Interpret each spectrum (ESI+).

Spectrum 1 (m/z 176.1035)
176.104|6 <precursor>;159.077|100 <C6H11N2O3+ (NH3 lost)>;130.123|6;118.087|3 <C5H12NO2+ (*CCCC(N)C(=O)O)>;116.071|10 <C5H10NO2+ (*CCCC(N)C(=O)O)>;115.087|13 <C5H11N2O+ (CH3NO2 lost)>;114.055|9 <C5H8NO2+ (CH6N2O lost)>;113.071|45 <C5H9N2O+ (CH5NO2 lost)>;70.065|32 <C4H8N+>
-> [M+H]+, C6H13N3O3, NC(=O)NCCCC(N)C(=O)O, Citrulline [level 2]. Belongs to Carboxylic acids and derivatives. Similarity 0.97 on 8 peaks. Retention 9.0 min. CE 30.

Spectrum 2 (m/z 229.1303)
229.131|69 <precursor>;212.104|4 <C9H14N3O3+ (NH3 lost)>;184.109|5 <C8H14N3O2+ (CH3NO lost)>;166.098|12 <C8H12N3O+ (CH5NO2 lost)>;116.071|43 <C5H10NO2+>;114.067|100 <C4H8N3O+>;86.072|4 <C3H8N3+>;70.065|51 <C4H8N+>
-> Neutral formula C9H16N4O3 ([M+H]+); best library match N(delta)-(5-Methyl-4-oxo-2-imidazolin-2-yl)ornithine, SMILES CC1N=C(NCCCC(N)C(=O)O)NC1=O. Alternative with the same formula: Cc1[nH]c(NCCCC(N)C(=O)O)nc1O. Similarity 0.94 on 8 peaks. Retention 9.0 min. CE 30.

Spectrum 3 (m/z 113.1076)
113.108|48 <precursor>;96.081|78 <C6H10N+ (NH3 lost)>;79.054|4;72.081|4 <C4H10N+ (C2H3N lost)>;70.065|100 <C4H8N+ (C2H5N lost)>;58.066|15 <C3H8N+ (C3H5N lost)>;56.050|5 <C3H6N+ (C3H7N lost)>
-> Ion formula C6H13N2+; adduct and structure open. Retention 9.0 min. CE 30.

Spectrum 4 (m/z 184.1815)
184.183|9 <precursor>;141.139|4;139.123|7 <C8H15N2+ (C2H7N lost)>;113.108|100 <C6H13N2+ (C4H9N lost)>;96.081|6 <C6H10N+ (C4H12N2 lost)>;72.081|61 <C4H10N+>;70.065|5 <C4H8N+>
-> Ion formula C10H22N3+; adduct and structure open. Retention 9.0 min. CE 30.

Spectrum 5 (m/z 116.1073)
116.107|7 <precursor>;98.097|7 <C6H12N+ (H2O lost)>;74.096|6 <C4H12N+ (C2H2O lost)>;72.081|100 <C4H10N+ (C2H4O lost)>
-> Ion formula C6H14NO+; adduct and structure open. Retention 9.0 min. CE 30.

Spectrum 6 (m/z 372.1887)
372.186|4 <precursor>;354.179|12 <C15H24N5O5+ (H2O lost)>;200.104|11 <C8H14N3O3+>;182.093|23 <C8H12N3O2+>;173.093|100 <C7H13N2O3+>;172.109|14 <C7H14N3O2+>;155.082|14 <C7H11N2O2+>;154.098|16 <C7H12N3O+>;70.065|32 <C4H8N+>
-> Likely formula C15H25N5O6 ([M+H]+, ion C15H26N5O6+). Likely class: Polypeptides. Retention 9.1 min. CE 30.
Possible structures for C15H25N5O6 [M+H]+ (probability): CC(NC(=O)C(N)CCC(N)=O)C(=O)N1CCCC1C(=O)NCC(=O)O (in silico) 0.19 | other 0.81

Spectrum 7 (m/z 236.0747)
219.048|100 <C12H11O2S+ (NH3 lost)>;177.076|5;141.001|26 <C6H5O2S+ (*S(=O)(=O)c1ccccc1)>;136.087|5
-> Best structure, with high confidence: Diphenylsulfone, O=S(=O)(c1ccccc1)c1ccccc1 (C12H10O2S, [M+NH4]+). Likely class: Benzene and substituted derivatives. Retention 9.0 min. CE 30.
Possible structures for C12H10O2S [M+NH4]+ (probability): Diphenylsulfone, O=S(=O)(c1ccccc1)c1ccccc1 0.95 | other 0.05

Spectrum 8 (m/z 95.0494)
95.050|100 <precursor>;91.867|5;77.038|5 <C6H5+ (H2O lost)>;67.055|8 <C5H7+ (CO lost)>;53.039|9 <C4H5+ (C2H2O lost)>
-> Likely formula C6H6O ([M+H]+, ion C6H7O+). Retention 9.0 min. CE 30.
Possible structures for C6H6O [M+H]+ (probability): Phenol, Oc1ccccc1 0.50 | bicyclo[2.2.0]hex-5-en-2-one, O=C1CC2C=CC12 0.09 | hex-5-en-3-yn-2-one, C=CC#CC(C)=O 0.06 | other 0.35

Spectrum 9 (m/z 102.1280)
102.128|100 <precursor>;74.097|17 <C4H12N+ (C2H4 lost)>;72.081|3 <C4H10N+ (C2H6 lost)>;60.081|8 <C3H10N+ (C3H6 lost)>;58.066|8 <C3H8N+ (C3H8 lost)>
-> Likely formula C6H15N ([M+H]+, ion C6H16N+). Likely class: Organonitrogen compounds. Retention 9.1 min. CE 30.
Possible structures for C6H15N [M+H]+ (probability): Dipropylamine, CCCNCCC 0.39 | Triethylamine, CCN(CC)CC 0.07 | other 0.54

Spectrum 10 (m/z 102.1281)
102.128|100 <precursor>;74.097|17 <C4H12N+ (C2H4 lost)>;74.060|1;72.081|3 <C4H10N+ (C2H6 lost)>;60.081|7 <C3H10N+ (C3H6 lost)>;58.065|7 <C3H8N+ (C3H8 lost)>
-> Ion formula C6H16N+; adduct and structure open. Likely class: Organonitrogen compounds. Retention 9.0 min. CE 30.

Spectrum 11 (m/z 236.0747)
219.048|100 <C12H11O2S+ (NH3 lost)>;159.918|6;141.001|32 <C6H5O2S+ (*S(=O)(=O)c1ccccc1)>;105.030|5;95.049|10 <C6H7O+>;71.887|6;70.066|6
-> Best structure, with high confidence: Diphenylsulfone, O=S(=O)(c1ccccc1)c1ccccc1 (C12H10O2S, [M+NH4]+). Likely class: Benzene and substituted derivatives. Retention 9.0 min. CE 30.
Possible structures for C12H10O2S [M+NH4]+ (probability): Diphenylsulfone, O=S(=O)(c1ccccc1)c1ccccc1 0.95 | other 0.05

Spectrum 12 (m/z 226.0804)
226.080|100 <precursor>;209.054|6 <C7H10N2NaO4+ (NH3 lost)>;201.027|5;173.132|4;155.043|60 <C4H8N2NaO3+ (C3H5NO lost)>;148.888|3;129.066|4 <C5H9N2O2+ (C2H4NNaO2 lost)>;110.060|7 <C6H8NO+>;95.086|4;92.109|3;88.117|3;83.061|4 <C4H7N2+>
-> Likely formula C7H13N3O4 ([M+Na]+, ion C7H13N3NaO4+). Retention 9.0 min. CE 30.
Possible structures for C7H13N3O4 [M+Na]+ (probability): ala-asn, CC(N)C(=O)NC(CC(N)=O)C(=O)O 0.26 | Asn-Ala, CC(NC(=O)C(N)CC(N)=O)C(=O)O 0.07 | other 0.67

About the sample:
Species: Homo sapiens
Instrument: Thermo Q Exactive Plus Orbitrap
Method: HILIC, positive mode
Time: time point 14
Material: jejunum lumen supernatant
Sample metadata: factor: Time point 14
Project: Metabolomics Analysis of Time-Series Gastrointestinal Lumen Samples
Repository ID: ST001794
